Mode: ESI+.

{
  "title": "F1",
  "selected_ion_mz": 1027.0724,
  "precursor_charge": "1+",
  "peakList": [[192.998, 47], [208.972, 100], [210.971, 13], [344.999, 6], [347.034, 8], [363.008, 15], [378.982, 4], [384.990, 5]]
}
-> Unknown. Retention 100 s.

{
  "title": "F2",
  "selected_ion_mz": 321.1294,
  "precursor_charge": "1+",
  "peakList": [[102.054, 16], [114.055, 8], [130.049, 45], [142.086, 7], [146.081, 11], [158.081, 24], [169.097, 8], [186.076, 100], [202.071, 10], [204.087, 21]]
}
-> Ion C12H21N2O8+, likely [M+H]+ of C12H20N2O8; structure open. Class: Carboxylic acids and derivatives. Estimated probability 0.98. Retention 103 s.
Fragment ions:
m/z 204.087 C8H14NO5+ loss of C4H7NO3
m/z 202.071 C8H12NO5+ loss of C4H9NO3
m/z 186.076 C8H12NO4+ loss of C4H9NO4
m/z 169.097 C8H13N2O2+ loss of C4H8O6
m/z 158.081 C7H12NO3+ loss of C5H9NO5
m/z 146.081 C6H12NO3+ loss of C6H9NO5
m/z 142.086 C7H12NO2+ loss of C5H9NO6
m/z 130.049 C5H8NO3+ loss of C7H13NO5
m/z 114.055 C5H8NO2+
m/z 102.054 C4H8NO2+
Candidates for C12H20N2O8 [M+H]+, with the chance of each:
3-epi-3-hydroxy-2'-deoxymugineic acid, O=C(O)C(O)CCNC(CCN1CC(O)C1C(=O)O)C(=O)O: 0.15
not listed: 0.85

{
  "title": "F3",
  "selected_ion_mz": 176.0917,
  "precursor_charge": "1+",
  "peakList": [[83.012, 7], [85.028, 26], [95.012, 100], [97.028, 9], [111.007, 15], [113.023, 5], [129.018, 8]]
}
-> Ion formula C7H14NO4+; adduct and structure open. Estimated probability 1.00. Retention 108 s.
Fragment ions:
m/z 113.023 C5H5O3+ loss of C2H9NO
m/z 97.028 C5H5O2+ loss of C2H9NO2
m/z 95.012 C5H3O2+ loss of C2H11NO2
m/z 85.028 C4H5O2+ loss of C3H9NO2
m/z 83.012 C4H3O2+ loss of C3H11NO2

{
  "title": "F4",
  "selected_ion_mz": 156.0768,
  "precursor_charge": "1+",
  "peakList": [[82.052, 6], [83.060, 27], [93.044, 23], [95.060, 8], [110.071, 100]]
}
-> Putatively histidine (C6H9N3O2, [M+H]+): NC(Cc1c[nH]cn1)C(=O)O No standard was run, so an isomer is possible. Compound class: Organic acids and derivatives / Carboxylic acids and derivatives. Retention 92 s.
Fragment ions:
m/z 110.071 C5H8N3+ histidine immonium
m/z 95.060 C5H7N2+ loss of CH3NO2
m/z 93.044 C5H5N2+ loss of CH5NO2
m/z 83.060 C4H7N2+ from *Cc1c[nH]cn1

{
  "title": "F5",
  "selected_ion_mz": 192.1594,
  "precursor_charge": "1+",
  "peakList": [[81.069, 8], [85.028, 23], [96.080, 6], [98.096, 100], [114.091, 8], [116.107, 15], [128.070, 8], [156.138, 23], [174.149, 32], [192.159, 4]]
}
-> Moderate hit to Triisopropanolamine, CC(O)CN(CC(C)O)CC(C)O; C9H21NO3 as [M+H]+. The formula is firmer than the structure. Retention 110 s.
Fragment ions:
m/z 192.159 precursor
m/z 174.149 C9H20NO2+ loss of H2O
m/z 156.138 C9H18NO+ loss of 2 H2O
m/z 116.107 C6H14NO+ loss of C3H8O2
m/z 114.091 C6H12NO+ loss of C3H10O2
m/z 98.096 C6H12N+ loss of C3H10O3
m/z 96.080 C6H10N+ loss of C3H12O3
m/z 81.069 C6H9+ loss of C3H13NO3

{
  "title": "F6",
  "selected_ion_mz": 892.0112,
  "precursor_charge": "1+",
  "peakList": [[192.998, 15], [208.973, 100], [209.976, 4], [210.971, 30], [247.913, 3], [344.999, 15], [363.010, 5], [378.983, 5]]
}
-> Not annotated. Retention 101 s.

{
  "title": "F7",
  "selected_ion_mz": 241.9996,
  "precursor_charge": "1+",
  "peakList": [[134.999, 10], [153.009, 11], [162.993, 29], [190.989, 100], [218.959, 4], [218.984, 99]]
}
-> Not annotated. Retention 92 s.

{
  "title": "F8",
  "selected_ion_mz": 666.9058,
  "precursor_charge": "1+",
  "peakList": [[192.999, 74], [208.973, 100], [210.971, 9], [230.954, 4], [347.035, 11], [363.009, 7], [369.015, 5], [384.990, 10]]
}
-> No annotation. Retention 99 s.

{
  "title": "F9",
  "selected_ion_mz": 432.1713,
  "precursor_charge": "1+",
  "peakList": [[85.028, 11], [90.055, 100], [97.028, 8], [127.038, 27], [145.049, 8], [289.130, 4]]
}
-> Ion formula probably C15H30NO13+. Another ion of the same compound would help confirm this. Estimated probability 0.78. Retention 103 s.
Fragment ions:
m/z 145.049 C6H9O4+
m/z 127.038 C6H7O3+
m/z 97.028 C5H5O2+
m/z 90.055 C3H8NO2+
m/z 85.028 C4H5O2+

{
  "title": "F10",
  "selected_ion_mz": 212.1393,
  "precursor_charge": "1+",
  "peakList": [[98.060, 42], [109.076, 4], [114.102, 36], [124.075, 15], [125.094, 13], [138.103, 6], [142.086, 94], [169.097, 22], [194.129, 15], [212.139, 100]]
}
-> Ion formula C10H18N3O2+; adduct and structure open. Estimated probability 0.99. Retention 107 s.
Fragment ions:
m/z 212.139 precursor
m/z 194.129 C10H16N3O+ loss of H2O
m/z 169.097 C8H13N2O2+ loss of C2H5N
m/z 142.086 C7H12NO2+ loss of C3H6N2
m/z 138.103 C7H12N3+ loss of C3H6O2
m/z 124.075 C7H10NO+ loss of C3H8N2O
m/z 114.102 C5H12N3+ loss of C5H6O2
m/z 109.076 C6H9N2+ loss of C4H9NO2
m/z 98.060 C5H8NO+ loss of C5H10N2O

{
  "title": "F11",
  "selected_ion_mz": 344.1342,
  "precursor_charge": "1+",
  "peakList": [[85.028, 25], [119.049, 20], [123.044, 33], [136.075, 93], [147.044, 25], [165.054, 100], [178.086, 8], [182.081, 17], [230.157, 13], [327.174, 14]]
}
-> Ion formula C15H22NO8+; adduct and structure open. Class: Carboxylic acids and derivatives. Estimated probability 1.00. Retention 106 s.
Fragment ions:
m/z 182.081 C9H12NO3+ loss of C6H10O5
m/z 178.086 C10H12NO2+ loss of C5H10O6
m/z 165.054 C9H9O3+ loss of C6H13NO5
m/z 147.044 C9H7O2+ loss of C6H15NO6
m/z 136.075 C8H10NO+
m/z 123.044 C7H7O2+
m/z 119.049 C8H7O+
m/z 85.028 C4H5O2+

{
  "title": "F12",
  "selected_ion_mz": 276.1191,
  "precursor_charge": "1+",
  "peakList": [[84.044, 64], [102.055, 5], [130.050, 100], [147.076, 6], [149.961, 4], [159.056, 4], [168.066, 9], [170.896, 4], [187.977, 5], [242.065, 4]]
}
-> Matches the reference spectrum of gamma-Glutamylglutamine. Formula C10H17N3O6, ion [M+H]+, structure NC(=O)CCC(NC(=O)CCC(N)C(=O)O)C(=O)O. Ambiguous: Glu-Gln (N=C(O)CCC(N=C(O)C(N)CCC(=O)O)C(=O)O) fits too. Class: Carboxylic acids and derivatives. Retention 104 s.
Fragment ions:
m/z 168.066 C8H10NO3+ loss of C2H8N2O3
m/z 147.076 C5H11N2O3+ loss of C5H7NO3
m/z 130.050 C5H8NO3+ loss of C5H10N2O3
m/z 84.044 C4H6NO+ loss of C6H12N2O5

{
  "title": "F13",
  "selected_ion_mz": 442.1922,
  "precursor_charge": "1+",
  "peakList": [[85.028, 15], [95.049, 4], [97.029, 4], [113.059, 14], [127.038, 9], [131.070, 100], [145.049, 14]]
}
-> Ion C17H32NO12+, likely [M+NH4]+ of C17H28O12; structure open. Estimated probability 0.98. Retention 127 s.
Fragment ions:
m/z 145.049 C6H9O4+
m/z 131.070 C6H11O3+
m/z 127.038 C6H7O3+
m/z 113.059 C6H9O2+
m/z 85.028 C4H5O2+

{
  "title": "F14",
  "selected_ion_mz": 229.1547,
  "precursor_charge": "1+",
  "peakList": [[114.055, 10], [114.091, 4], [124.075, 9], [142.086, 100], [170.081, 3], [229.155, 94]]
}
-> Ion formula C11H21N2O3+; adduct and structure open. Estimated probability 0.99. Retention 112 s.
Fragment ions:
m/z 229.155 precursor
m/z 142.086 C7H12NO2+ loss of C4H9NO
m/z 124.075 C7H10NO+ loss of C4H11NO2
m/z 114.091 C6H12NO+ loss of C5H9NO2
m/z 114.055 C5H8NO2+ loss of C6H13NO
Candidates, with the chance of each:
Tmap, CC(C(=O)N1CCCC1C(=O)[O-])[N+](C)(C)C as [M]+: 0.40
C[N+](C)(C)CCC(=O)N1CCCC1C(=O)O as [M]+ (in silico): 0.03
not listed: 0.57

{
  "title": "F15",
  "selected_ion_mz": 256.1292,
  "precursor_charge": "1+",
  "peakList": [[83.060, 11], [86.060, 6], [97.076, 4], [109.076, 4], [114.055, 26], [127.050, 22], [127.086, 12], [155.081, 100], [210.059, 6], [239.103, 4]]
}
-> Ion formula C11H18N3O4+; adduct and structure open. Class: Carboxylic acids and derivatives. Estimated probability 0.96. Retention 112 s.
Fragment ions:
m/z 155.081 C7H11N2O2+ loss of C4H7NO2
m/z 127.086 C6H11N2O+ loss of C5H7NO3
m/z 127.050 C5H7N2O2+ loss of C6H11NO2
m/z 114.055 C5H8NO2+ loss of C6H10N2O2
m/z 97.076 C5H9N2+ loss of C6H9NO4
m/z 86.060 C4H8NO+ loss of C7H10N2O3
m/z 83.060 C4H7N2+ loss of C7H11NO4

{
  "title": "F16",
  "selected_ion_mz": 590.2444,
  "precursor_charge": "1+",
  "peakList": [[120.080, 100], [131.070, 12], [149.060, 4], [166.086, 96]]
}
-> Ion formula C26H40NO14+; adduct and structure open. Class: Carboxylic acids and derivatives. Estimated probability 0.99. Retention 128 s.
Fragment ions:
m/z 166.086 C9H12NO2+
m/z 149.060 C9H9O2+
m/z 131.070 C6H11O3+
m/z 120.080 C8H10N+

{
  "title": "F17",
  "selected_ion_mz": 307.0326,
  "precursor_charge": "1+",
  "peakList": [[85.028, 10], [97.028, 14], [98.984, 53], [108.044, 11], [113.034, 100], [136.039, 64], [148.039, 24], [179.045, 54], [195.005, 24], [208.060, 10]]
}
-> Ion formula C9H12N2O8P+; adduct and structure open. Estimated probability 0.99. Retention 107 s.
Fragment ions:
m/z 195.005 C5H8O6P+ loss of C4H4N2O2
m/z 179.045 C8H7N2O3+ loss of CH5O5P
m/z 148.039 C8H6NO2+ loss of CH6NO6P
m/z 136.039 C7H6NO2+ loss of C2H6NO6P
m/z 113.034 C4H5N2O2+ loss of C5H7O6P
m/z 108.044 C6H6NO+ loss of C3H6NO7P
m/z 98.984 H4O4P+
m/z 97.028 C5H5O2+
m/z 85.028 C4H5O2+
Candidates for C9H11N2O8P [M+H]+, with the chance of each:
O=C1CC2OCC3OC(C4OP(=O)(O)OC34)N2C(=O)N1: 0.11
O=c1ccn2c(n1)OC1C(OP(=O)(O)O)C(CO)OC12 (in silico): 0.04
not listed: 0.85

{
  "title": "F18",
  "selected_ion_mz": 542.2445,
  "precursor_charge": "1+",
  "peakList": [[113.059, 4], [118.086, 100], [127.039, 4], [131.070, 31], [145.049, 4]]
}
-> Ion formula probably C22H40NO14+. Estimated probability 0.53. Retention 122 s.
Fragment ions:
m/z 145.049 C6H9O4+
m/z 131.070 C6H11O3+
m/z 127.039 C6H7O3+
m/z 118.086 C5H12NO2+
m/z 113.059 C6H9O2+

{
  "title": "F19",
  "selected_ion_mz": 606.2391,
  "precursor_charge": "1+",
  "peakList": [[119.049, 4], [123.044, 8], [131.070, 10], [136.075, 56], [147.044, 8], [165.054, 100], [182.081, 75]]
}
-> Ion formula probably C26H40NO15+. Estimated probability 0.79. Retention 112 s.
Fragment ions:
m/z 182.081 C9H12NO3+
m/z 165.054 C9H9O3+
m/z 147.044 C9H7O2+
m/z 136.075 C8H10NO+
m/z 131.070 C6H11O3+
m/z 123.044 C7H7O2+

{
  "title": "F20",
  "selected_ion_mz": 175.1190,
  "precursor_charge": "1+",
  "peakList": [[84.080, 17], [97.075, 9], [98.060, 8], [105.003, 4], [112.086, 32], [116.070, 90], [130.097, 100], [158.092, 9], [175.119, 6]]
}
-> C6H14N4O2, seen as [M+H]+; assigned to Arginine, NC(N)=NCCCC(N)C(=O)O. Class: Carboxylic acids and derivatives. Estimated probability 0.91. Retention 92 s.
Fragment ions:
m/z 175.119 precursor
m/z 158.092 C6H12N3O2+ loss of NH3
m/z 130.097 C5H12N3O+ loss of CH3NO
m/z 116.070 C5H10NO2+ from *CCCC(N)C(=O)O
m/z 112.086 C5H10N3+ loss of CH5NO2
m/z 98.060 C5H8NO+ loss of CH7N3O
m/z 97.075 C5H9N2+ loss of CH6N2O2
m/z 84.080 C5H10N+ loss of CH5N3O2
Candidates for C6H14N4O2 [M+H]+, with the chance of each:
Arginine, NC(N)=NCCCC(N)C(=O)O: 0.91
not listed: 0.09

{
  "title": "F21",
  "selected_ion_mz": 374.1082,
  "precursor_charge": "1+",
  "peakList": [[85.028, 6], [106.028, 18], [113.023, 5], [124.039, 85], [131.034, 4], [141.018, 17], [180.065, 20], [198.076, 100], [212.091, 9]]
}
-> Ion formula C15H20NO10+; adduct and structure open. Class: Organooxygen compounds. Estimated probability 1.00. Retention 111 s.
Fragment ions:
m/z 212.091 C10H14NO4+ loss of C5H6O6
m/z 198.076 C9H12NO4+ loss of C6H8O6
m/z 180.065 C9H10NO3+ loss of C6H10O7
m/z 141.018 C6H5O4+
m/z 124.039 C6H6NO2+
m/z 113.023 C5H5O3+
m/z 106.028 C6H4NO+
m/z 85.028 C4H5O2+

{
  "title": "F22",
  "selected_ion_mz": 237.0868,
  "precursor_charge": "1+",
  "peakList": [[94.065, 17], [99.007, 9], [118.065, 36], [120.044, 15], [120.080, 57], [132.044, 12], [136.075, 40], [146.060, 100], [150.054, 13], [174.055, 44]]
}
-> Level 3: C11H12N2O4 | [M+H]+ | Formylkynurenine or isomer | NC(CC(=O)c1ccccc1NC=O)C(=O)O. Compound class: Organooxygen compounds. Retention 124 s.
Fragment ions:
m/z 174.055 C10H8NO2+ loss of CH5NO2
m/z 150.054 C8H8NO2+ loss of C3H5NO2
m/z 146.060 C9H8NO+ loss of C2H5NO3
m/z 136.075 C8H10NO+ loss of C3H3NO3
m/z 132.044 C8H6NO+ loss of C3H7NO3
m/z 120.044 C7H6NO+ loss of C4H7NO3
m/z 118.065 C8H8N+ loss of C3H5NO4
m/z 99.007 C4H3O3+ loss of C7H10N2O
m/z 94.065 C6H8N+ loss of C5H5NO4

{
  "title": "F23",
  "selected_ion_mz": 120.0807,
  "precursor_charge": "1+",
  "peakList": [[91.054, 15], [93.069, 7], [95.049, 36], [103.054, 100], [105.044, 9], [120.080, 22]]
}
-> Ion formula C8H10N+; adduct and structure open. Estimated probability 1.00. Retention 127 s.
Fragment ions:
m/z 120.080 precursor
m/z 103.054 C8H7+ loss of NH3
m/z 93.069 C7H9+ loss of HCN
m/z 91.054 C7H7+ loss of CH3N

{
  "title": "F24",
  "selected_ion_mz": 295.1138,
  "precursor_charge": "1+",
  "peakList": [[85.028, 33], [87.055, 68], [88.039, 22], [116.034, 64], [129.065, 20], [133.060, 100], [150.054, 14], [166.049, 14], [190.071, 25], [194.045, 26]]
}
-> Ion C10H19N2O8+, likely [M+H]+ of C10H18N2O8; structure open. Class: Carboxylic acids and derivatives. Estimated probability 1.00. Retention 103 s.
Fragment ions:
m/z 194.045 C9H8NO4+ loss of CH11NO4
m/z 190.071 C7H12NO5+ loss of C3H7NO3
m/z 166.049 C8H8NO3+ loss of C2H11NO5
m/z 150.054 C8H8NO2+ loss of C2H11NO6
m/z 133.060 C4H9N2O3+ loss of C6H10O5
m/z 129.065 C5H9N2O2+ loss of C5H10O6
m/z 116.034 C4H6NO3+ loss of C6H13NO5
m/z 88.039 C3H6NO2+
m/z 87.055 C3H7N2O+
m/z 85.028 C4H5O2+
Candidates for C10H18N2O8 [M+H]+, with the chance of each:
NC(=O)CC(NC1OC(CO)C(O)C(O)C1O)C(=O)O: 0.14
not listed: 0.86

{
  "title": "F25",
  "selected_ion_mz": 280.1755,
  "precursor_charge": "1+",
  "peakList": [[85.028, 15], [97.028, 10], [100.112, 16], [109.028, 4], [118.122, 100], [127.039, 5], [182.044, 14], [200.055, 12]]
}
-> Ion C12H26NO6+, likely [M+H]+ of C12H25NO6; structure open. Estimated probability 0.95. Retention 107 s.
Fragment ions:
m/z 127.039 C6H7O3+ loss of C6H19NO3
m/z 118.122 C6H16NO+ loss of C6H10O5
m/z 109.028 C6H5O2+ loss of C6H21NO4
m/z 100.112 C6H14N+ loss of C6H12O6
m/z 97.028 C5H5O2+ loss of C7H21NO4
m/z 85.028 C4H5O2+ loss of C8H21NO4
Candidates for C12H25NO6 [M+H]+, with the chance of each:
CCN(CC)CCOC1OC(CO)C(O)C(O)C1O (in silico): 0.09
2-(6-aminohexoxy)-6-(hydroxymethyl)oxane-3,4,5-triol, NCCCCCCOC1OC(CO)C(O)C(O)C1O: 0.05
CCCCNCCOC1OC(CO)C(O)C(O)C1O (in silico): 0.03
not listed: 0.83

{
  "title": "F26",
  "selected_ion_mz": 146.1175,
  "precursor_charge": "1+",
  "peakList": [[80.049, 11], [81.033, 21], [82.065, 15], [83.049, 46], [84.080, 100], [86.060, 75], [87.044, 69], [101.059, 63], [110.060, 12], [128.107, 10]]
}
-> Ion formula C7H16NO2+; adduct and structure open. Class: Fatty Acyls. Estimated probability 1.00. Retention 110 s.
Fragment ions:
m/z 128.107 C7H14NO+ loss of H2O
m/z 101.059 C5H9O2+ loss of C2H7N
m/z 87.044 C4H7O2+ loss of C3H9N
m/z 86.060 C4H8NO+ loss of C3H8O
m/z 84.080 C5H10N+ loss of C2H6O2
m/z 83.049 C5H7O+ loss of C2H9NO
m/z 82.065 C5H8N+ loss of C2H8O2
m/z 80.049 C5H6N+ loss of C2H10O2

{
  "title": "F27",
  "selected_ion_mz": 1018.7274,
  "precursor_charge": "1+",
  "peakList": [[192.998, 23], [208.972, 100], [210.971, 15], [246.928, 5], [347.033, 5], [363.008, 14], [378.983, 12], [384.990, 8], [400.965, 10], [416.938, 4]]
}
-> No annotation. Retention 99 s.

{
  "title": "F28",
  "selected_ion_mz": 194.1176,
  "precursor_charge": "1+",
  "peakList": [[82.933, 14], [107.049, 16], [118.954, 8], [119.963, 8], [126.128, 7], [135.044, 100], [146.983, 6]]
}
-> Ion formula C11H16NO2+; adduct and structure open. Estimated probability 0.98. Retention 67 s.
Fragment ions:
m/z 135.044 C8H7O2+ loss of C3H9N
m/z 107.049 C7H7O+ loss of C4H9NO

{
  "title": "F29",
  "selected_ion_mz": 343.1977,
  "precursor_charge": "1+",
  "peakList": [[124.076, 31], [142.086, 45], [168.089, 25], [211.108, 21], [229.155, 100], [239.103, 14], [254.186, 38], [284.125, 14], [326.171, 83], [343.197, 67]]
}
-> Ion formula C15H27N4O5+; adduct and structure open. Estimated probability 0.94. Retention 106 s.
Fragment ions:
m/z 343.197 precursor
m/z 326.171 C15H24N3O5+ loss of NH3
m/z 254.186 C13H24N3O2+ loss of C2H3NO3
m/z 239.103 C11H15N2O4+ loss of C4H12N2O
m/z 229.155 C11H21N2O3+ loss of C4H6N2O2
m/z 211.108 C10H15N2O3+ loss of C5H12N2O2
m/z 168.089 C8H12N2O2+•
m/z 142.086 C7H12NO2+
m/z 124.076 C7H10NO+

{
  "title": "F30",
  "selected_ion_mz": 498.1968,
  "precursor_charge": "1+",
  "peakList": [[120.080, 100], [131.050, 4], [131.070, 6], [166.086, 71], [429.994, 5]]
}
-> Ion formula C23H32NO11+; adduct and structure open. Estimated probability 0.90. Retention 123 s.
Fragment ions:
m/z 166.086 C9H12NO2+
m/z 131.070 C6H11O3+
m/z 131.050 C9H7O+
m/z 120.080 C8H10N+

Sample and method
Species: Sorghum bicolor
MS platform: Orbitrap Fusion
Material: root
Method: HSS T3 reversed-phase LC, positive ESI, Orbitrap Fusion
Strain: accession PI56
Title: Sorghum Root Metabolomics
Tags: Sorghum, root, plant
MassIVE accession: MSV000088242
